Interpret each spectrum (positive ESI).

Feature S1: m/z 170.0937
137.041 4
125.091 8
125.073 6
124.087 100 C6H10N3+ (loss of CH2O2)
119.029 2
109.075 13 C6H9N2+ (loss of CH3NO2)
107.061 6 C6H7N2+ (loss of CH5NO2)
101.018 3
97.075 16 C5H9N2+ (loss of C2H3NO2)
96.068 46
95.060 15 C5H7N2+ (loss of C2H5NO2)
83.060 19 C4H7N2+ (loss of C3H5NO2)
82.052 2
81.044 12 C4H5N2+ (loss of C3H7NO2)
68.049 2 C4H6N+
What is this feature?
1-Methyl-L-histidine, C7H11N3O2, [M+H]+, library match (level 2). SMILES Cn1cnc(CC(N)C(=O)O)c1 The isomer alpha-Methylhistidine (CC(N)(Cc1c[nH]cn1)C(=O)O) fits about as well. (Organic acids and derivatives / Carboxylic acids and derivatives). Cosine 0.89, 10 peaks. tR 0.2 min.

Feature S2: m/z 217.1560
217.157 30 precursor
175.145 25 C8H19N2O2+ (loss of C2H2O)
171.149 4 C9H19N2O+ (loss of CH2O2)
158.118 4 C8H16NO2+ (loss of C2H5NO)
158.083 13 C7H12NO3+ (loss of C3H9N)
144.103 20
143.119 55 C7H15N2O+ (loss of C3H6O2)
142.087 5 C7H12NO2+ (loss of C3H9NO)
130.123 34 C7H16NO+ (loss of C3H5NO2)
130.087 36 C6H12NO2+ (loss of C4H9NO)
126.092 7 C7H12NO+ (loss of C3H9NO2)
116.071 11 C5H10NO2+
114.129 10 C7H16N+
114.066 5
112.079 5
98.096 7 C6H12N+
86.098 4 C5H12N+
85.064 6 C5H9O+
84.081 100 C5H10N+
76.076 9 C3H10NO+
72.081 12 C4H10N+
70.065 8 C4H8N+
Identity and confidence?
Likely formula C10H20N2O3 ([M+H]+, ion C10H21N2O3+). Class: Carboxylic acids and derivatives. tR 0.4 min.
Chance of each structure for C10H20N2O3 [M+H]+: N2-acetyl,N6,N6-dimethyllysine, CC(=O)NC(CCCCN(C)C)C(=O)O (21%); none of these (79%)

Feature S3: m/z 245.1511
184.098 2
182.100 5
181.098 100 C9H13N2O2+ (loss of C2H8O2)
156.103 3
153.103 6 C8H13N2O+ (loss of C3H8O3)
135.093 3
133.072 2
132.066 43 C5H10NO3+
130.051 2
125.071 31 C6H9N2O+
114.061 2
107.051 3
86.097 10 C5H12N+
86.060 14 C4H8NO+
84.045 11 C4H6NO+
72.081 3
70.066 2
Which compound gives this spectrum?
Likely formula C11H20N2O4 ([M+H]+, ion C11H21N2O4+). Class: Carboxylic acids and derivatives. tR 0.5 min.
Chance of each structure for C11H20N2O4 [M+H]+: isoleucyl-hydroxyproline, CCC(C)C(N)C(=O)N1CC(O)CC1C(=O)O (15%); CC(C)CC(N)C(=O)N1CC(O)CC1C(=O)O (11%); none of these (74%)

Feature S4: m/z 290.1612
290.162 43 precursor
231.088 11 C10H15O6+ (loss of C3H9N)
214.081 3
213.077 24 C10H13O5+ (loss of C3H11NO)
185.083 3
147.067 2
144.103 21 C7H14NO2+
129.078 3
129.055 23 C6H9O3+
127.040 2
112.047 4
111.044 70 C6H7O2+
103.039 3 C4H7O3+
101.060 38 C5H9O2+
86.031 4
85.028 100 C4H5O2+
84.081 2
83.049 12 C5H7O+
Identity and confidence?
[M+H]+ of CAR 6:1;O2, C13H23NO6; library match, given at the level the spectrum supports. (acylcarnitine). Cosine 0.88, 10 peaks. tR 0.7 min.

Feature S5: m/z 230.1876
185.130 12 C9H17N2O2+ (loss of C2H7N)
143.119 11 C7H15N2O+ (loss of C4H9NO)
142.087 4
130.051 3
127.094 6
126.092 100 C7H12NO+
125.108 9 C7H13N2+
100.076 3
98.060 16 C5H8NO+
85.028 12 C4H5O2+
Annotation?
Composition C11H24N3O2+; not identified further. Class: Carboxylic acids and derivatives. tR 0.7 min.

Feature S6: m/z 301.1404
243.091 7
197.081 15 C10H13O4+
172.097 9 C8H14NO3+
155.072 9
154.088 17 C8H12NO2+
147.077 17 C5H11N2O3+
144.102 14 C7H14NO2+
137.061 53 C8H9O2+
130.050 100 C5H8NO3+
129.065 15
127.075 18 C7H11O2+
126.094 11
125.060 13 C7H9O2+
115.072 7
114.067 27
113.060 15 C6H9O2+
109.065 34 C7H9O+
101.072 8 C4H9N2O+
95.086 7 C7H11+
85.029 60 C4H5O2+
84.044 39 C4H6NO+
81.070 19 C6H9+
Best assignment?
Likely formula C13H20N2O6 ([M+H]+, ion C13H21N2O6+). Class: Carboxylic acids and derivatives. tR 0.7 min.

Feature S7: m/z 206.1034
188.073 5
178.051 6
170.061 5
159.093 5
147.065 7
146.061 25
144.081 14
143.074 17
142.066 9
135.045 7 C8H7O2+ (loss of H9NO3)
132.081 7
132.046 5
130.062 8
129.055 94 C6H9O3+ (loss of C2H7NO2)
118.066 27
115.054 6
112.046 5
111.044 100 C6H7O2+ (loss of C2H9NO3)
107.050 13 C7H7O+ (loss of CH9NO4)
83.049 17 C5H7O+
79.054 7 C6H7+
69.034 12 C4H5O+
Identity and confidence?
Likely formula C8H12O5 ([M+NH4]+, ion C8H16NO5+). tR 0.7 min.
Chance of each structure for C8H12O5 [M+NH4]+: 2-[(2S,5R)-5-(carboxymethyl)oxolan-2-yl]acetic acid, O=C(O)CC1CCC(CC(=O)O)O1 (28%); none of these (72%)

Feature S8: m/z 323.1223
323.123 100 precursor
307.099 7
306.096 30 C13H17NNaO6+ (loss of NH3)
279.097 3 C11H16N2NaO5+ (loss of C2H4O)
278.103 23
245.036 5
240.049 3 C8H11NNaO6+ (loss of C5H9N)
214.031 4
211.057 9
195.062 24
176.068 13 C8H11NNaO2+
169.059 15 C5H10N2NaO3+
166.086 3
163.088 7
153.035 4
152.033 20 C5H7NNaO3+
151.050 21
135.090 6 C6H12N2Na+
134.062 6
132.045 9 C8H6NO+
123.054 8 C4H8N2NaO+
104.053 7
What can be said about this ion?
Likely formula C13H20N2O6 ([M+Na]+, ion C13H20N2NaO6+). Class: Carboxylic acids and derivatives. tR 1.1 min.

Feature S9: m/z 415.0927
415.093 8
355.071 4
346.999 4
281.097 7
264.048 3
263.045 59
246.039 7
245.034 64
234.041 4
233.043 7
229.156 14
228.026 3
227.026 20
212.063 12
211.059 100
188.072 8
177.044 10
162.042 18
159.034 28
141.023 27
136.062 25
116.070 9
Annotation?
Unknown. tR 1.1 min.

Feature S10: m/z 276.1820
276.183 27 precursor
254.036 4
236.023 3
231.117 5
228.057 14
217.109 8 C10H17O5+ (loss of C3H9N)
210.045 14
199.097 8 C10H15O4+ (loss of C3H11NO)
198.046 3
192.034 14
189.100 3
185.110 4
174.026 6
145.051 12
144.102 20 C7H14NO2+
129.078 3
115.075 3
105.034 3
103.040 6
97.064 4
86.031 3
85.028 100 C4H5O2+
What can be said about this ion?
Fragments are those of a acylcarnitine. Mass fits CAR 6:0;O, C13H25NO5, as [M+H]+. tR 1.2 min.

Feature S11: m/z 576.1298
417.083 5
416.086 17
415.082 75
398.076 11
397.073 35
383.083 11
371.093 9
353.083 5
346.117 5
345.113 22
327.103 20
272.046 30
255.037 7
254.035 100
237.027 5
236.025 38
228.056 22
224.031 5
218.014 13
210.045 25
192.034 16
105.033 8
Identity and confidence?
No confident match or formula. tR 1.4 min.

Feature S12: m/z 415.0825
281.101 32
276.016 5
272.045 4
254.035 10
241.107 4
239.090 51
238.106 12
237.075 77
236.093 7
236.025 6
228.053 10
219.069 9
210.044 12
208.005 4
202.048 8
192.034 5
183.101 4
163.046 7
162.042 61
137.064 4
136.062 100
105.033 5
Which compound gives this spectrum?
No confident match or formula. tR 1.4 min.

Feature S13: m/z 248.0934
189.075 7
188.072 47 C11H10NO2+ (loss of C2H4O2)
171.068 3
170.062 13 C11H8NO+ (loss of C2H6O3)
147.064 8
146.061 100 C9H8NO+
145.084 4
144.081 31 C10H10N+
144.047 4
143.074 12 C10H9N+•
142.064 3
137.060 15 C8H9O2+
136.074 3
134.061 10 C8H8NO+
130.050 7 C5H8NO3+
118.066 38 C8H8N+
109.065 8 C7H9O+
107.050 3
91.053 13
85.029 16 C4H5O2+
84.044 9 C4H6NO+
79.056 3
What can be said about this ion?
Likely formula C13H13NO4 ([M+H]+, ion C13H14NO4+). tR 1.4 min.

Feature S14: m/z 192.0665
163.058 4
162.056 39 C9H8NO2+ (loss of CH2O)
160.030 2
147.067 6
146.061 100 C9H8NO+ (loss of CH2O2)
144.044 9 C9H6NO+ (loss of CH4O2)
133.052 2
128.107 6
119.049 11 C8H7O+ (loss of C2H3NO2)
118.064 9
117.056 4
116.050 8 C8H6N+ (loss of C2H4O3)
107.049 2 C7H7O+ (loss of C3H3NO2)
91.054 8 C7H7+
89.038 4 C7H5+
Which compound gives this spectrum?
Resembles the [M+H]+ spectrum of 1-oxo-1,2-dihydroisoquinoline-3-carboxylic acid (O=C(O)c1cc2ccccc2c(=O)[nH]1, m/z 190.0499); the precursor differs by +H2. Likely C10H9NO3, observed as [M+H]+. The link is tentative. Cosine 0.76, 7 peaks. tR 1.5 min.

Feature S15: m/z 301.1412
245.104 7 C11H17O6+ (loss of C2H4N2)
227.093 6 C11H15O5+ (loss of C2H6N2O)
225.113 11 C12H17O4+ (loss of CH4N2O2)
192.034 4
154.088 13
147.076 9 C5H11N2O3+
144.102 24 C7H14NO2+
143.071 31 C7H11O3+
137.060 43 C8H9O2+
130.051 74 C5H8NO3+
129.066 11 C5H9N2O2+
125.061 48 C7H9O2+
115.074 6
109.065 24 C7H9O+
102.055 4 C4H8NO2+
97.065 7 C6H9O+
95.085 10 C7H11+
85.029 100 C4H5O2+
84.044 24 C4H6NO+
81.070 17 C6H9+
79.055 7 C6H7+
69.071 4 C5H9+
What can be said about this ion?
Likely formula C13H20N2O6 ([M+H]+, ion C13H21N2O6+). Class: Carboxylic acids and derivatives. tR 1.5 min.

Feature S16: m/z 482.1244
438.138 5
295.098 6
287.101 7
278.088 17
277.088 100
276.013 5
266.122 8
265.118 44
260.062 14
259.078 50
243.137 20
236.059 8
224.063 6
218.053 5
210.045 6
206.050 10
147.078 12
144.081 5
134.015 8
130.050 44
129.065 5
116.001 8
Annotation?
Unassigned. tR 1.6 min.

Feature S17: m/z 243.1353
147.077 10 C5H11N2O3+ (loss of C6H8O)
131.054 4
130.050 100 C5H8NO3+
129.067 4 C5H9N2O2+
114.092 3
106.038 7
105.034 6 C7H5O+
102.057 2
101.071 3
97.064 3
85.029 19 C4H5O2+
84.044 52 C4H6NO+
83.060 4
69.070 5 C5H9+
Best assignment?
Composition C11H19N2O4+; not identified further. Class: Carboxylic acids and derivatives. Possibly an in-source product of S16. tR 1.6 min.

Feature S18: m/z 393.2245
375.214 13 C17H31N2O7+ (loss of H2O)
357.203 30 C17H29N2O6+ (loss of 2 H2O)
339.192 27 C17H27N2O5+ (loss of 3 H2O)
311.194 8
310.186 14
309.182 91 C16H25N2O4+ (loss of CH8O4)
258.136 17 C12H20NO5+
231.174 14
217.128 8
216.125 100 C13H16N2O+•
210.110 9
198.114 37 C10H16NO3+
182.120 26
180.104 19
165.092 13 C10H13O2+
161.069 7
154.087 9 C8H12NO2+
150.093 53 C9H12NO+
144.081 8 C10H10N+
141.018 9 C6H5O4+
137.097 8 C9H13O+
132.102 8 C6H14NO2+
What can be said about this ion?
Likely formula C17H32N2O8 ([M+H]+, ion C17H33N2O8+). Class: Carboxylic acids and derivatives. tR 1.7 min.

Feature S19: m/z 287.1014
287.101 100 precursor
270.075 17 C13H13NNaO4+ (loss of NH3)
243.104 6
243.084 6
242.079 11 C12H13NNaO3+ (loss of CH3NO)
235.051 5
219.108 6
217.040 7
199.029 9
169.058 19 C5H10N2NaO3+
152.033 15
151.050 27 C7H7N2O2+
147.076 13 C5H11N2O3+
131.052 11
130.050 97 C5H8NO3+
129.062 6
124.038 6 C4H7NNaO2+
123.053 13 C4H8N2NaO+
114.092 6 C6H12NO+
85.065 6 C5H9O+
85.028 8 C4H5O2+
84.045 26 C4H6NO+
Which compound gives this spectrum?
Likely formula C13H16N2O4 ([M+Na]+, ion C13H16N2NaO4+). Class: Carboxylic acids and derivatives. tR 2.0 min.
Chance of each structure for C13H16N2O4 [M+Na]+: Phenylacetylglutamine, NC(=O)CCC(NC(=O)Cc1ccccc1)C(=O)O (45%); none of these (55%)

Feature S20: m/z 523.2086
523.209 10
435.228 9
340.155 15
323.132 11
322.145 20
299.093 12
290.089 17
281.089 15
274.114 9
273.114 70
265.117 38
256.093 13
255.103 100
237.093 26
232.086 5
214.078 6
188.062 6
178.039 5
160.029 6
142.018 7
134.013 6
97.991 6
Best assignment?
Not annotated. tR 2.1 min.

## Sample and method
Organism: Homo sapiens
Mass spectrometer: impact
Preparation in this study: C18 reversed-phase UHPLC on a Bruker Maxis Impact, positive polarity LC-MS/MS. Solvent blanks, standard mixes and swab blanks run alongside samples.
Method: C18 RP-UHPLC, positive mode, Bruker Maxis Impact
Clinical group: type 1 diabetes
Material: Urine
Study: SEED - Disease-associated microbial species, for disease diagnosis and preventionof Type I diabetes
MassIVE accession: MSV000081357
